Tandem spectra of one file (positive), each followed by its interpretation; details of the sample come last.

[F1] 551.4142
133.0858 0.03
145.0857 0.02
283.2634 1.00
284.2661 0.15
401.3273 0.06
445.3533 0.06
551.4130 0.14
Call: Ion C29H59O9+, likely [M+H]+ of C29H58O9; structure open. Likely class: Glycerolipids. Retention time: 7.3 min.
Ranked candidates for C29H58O9 [M+H]+: CCCCCCCCCCCCCCCC(=O)OCCOCC(COCCOCCOCCO)OCCO (in silico), p=5%; CCCCCCCCCCCCCCCC(=O)OCCOCCOCC(O)COCCOCCOCCO (in silico), p=5%; CCCCCCCCCCCCCCCC(=O)OCCOC(COCCO)COCCOCCOCCO (in silico), p=4%; something else, p=86%
Assigned peaks: 283.2634 C18H35O2+; 401.3273 C23H45O5+; 445.3533 C25H49O6+; 551.4130 C29H59O9+ (precursor)

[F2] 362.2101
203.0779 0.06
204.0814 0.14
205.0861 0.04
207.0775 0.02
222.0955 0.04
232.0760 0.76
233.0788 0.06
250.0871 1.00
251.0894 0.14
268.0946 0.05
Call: C24H27NO2, seen as [M+H]+. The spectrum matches Octocrylene, CCCCC(CC)COC(=O)C(C#N)=C(c1ccccc1)c1ccccc1 (MSI level 2). Isomers are not excluded. (Benzene and substituted derivatives). Retention time: 7.3 min.
Assigned peaks: 204.0814 C15H10N+ (*C(C#N)=C(c1ccccc1)c1ccccc1); 232.0760 C16H10NO+ (*C(=O)C(C#N)=C(c1ccccc1)c1ccccc1); 250.0871 C16H12NO2+ (*OC(=O)C(C#N)=C(c1ccccc1)c1ccccc1)

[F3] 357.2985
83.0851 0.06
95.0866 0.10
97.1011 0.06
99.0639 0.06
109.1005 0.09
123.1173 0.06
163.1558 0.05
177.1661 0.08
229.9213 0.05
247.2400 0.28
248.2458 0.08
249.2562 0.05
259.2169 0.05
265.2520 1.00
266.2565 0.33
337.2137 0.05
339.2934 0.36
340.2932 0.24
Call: Ion C21H41O4+, likely [M+H]+ of C21H40O4; structure open. Likely class: Glycerolipids. Retention time: 7.4 min.
Assigned peaks: 83.0851 C6H11+; 95.0866 C7H11+; 97.1011 C7H13+; 109.1005 C8H13+; 123.1173 C9H15+; 177.1661 C13H21+; 247.2400 C18H31+; 249.2562 C18H33+; 265.2520 C18H33O+ loss of C3H8O3; 339.2934 C21H39O3+ loss of H2O

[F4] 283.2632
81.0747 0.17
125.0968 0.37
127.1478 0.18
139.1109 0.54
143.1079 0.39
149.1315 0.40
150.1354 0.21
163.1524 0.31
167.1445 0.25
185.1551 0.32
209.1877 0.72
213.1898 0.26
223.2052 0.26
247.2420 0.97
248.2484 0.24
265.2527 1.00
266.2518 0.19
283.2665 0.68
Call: Composition C18H35O2+; not identified further. Retention time: 7.7 min.
Assigned peaks: 125.0968 C8H13O+; 127.1478 C9H19+; 139.1109 C9H15O+; 143.1079 C8H15O2+; 149.1315 C11H17+; 167.1445 C11H19O+; 185.1551 C11H21O2+ loss of C7H14; 209.1877 C14H25O+ loss of C4H10O; 223.2052 C15H27O+ loss of C3H8O; 247.2420 C18H31+ loss of 2 H2O; 265.2527 C18H33O+ loss of H2O; 283.2665 C18H35O2+ (precursor)

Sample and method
Species: Homo sapiens
Instrument: maXis
Preparation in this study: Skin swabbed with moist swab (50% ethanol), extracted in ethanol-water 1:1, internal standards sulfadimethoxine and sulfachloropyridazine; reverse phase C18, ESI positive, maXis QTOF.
Extract: ethanol-water 1:1
Material: facial skin swab
Clinical group: healthy
Method: C18 reverse phase, ESI positive, maXis
Title: Shiseido skin samples
MassIVE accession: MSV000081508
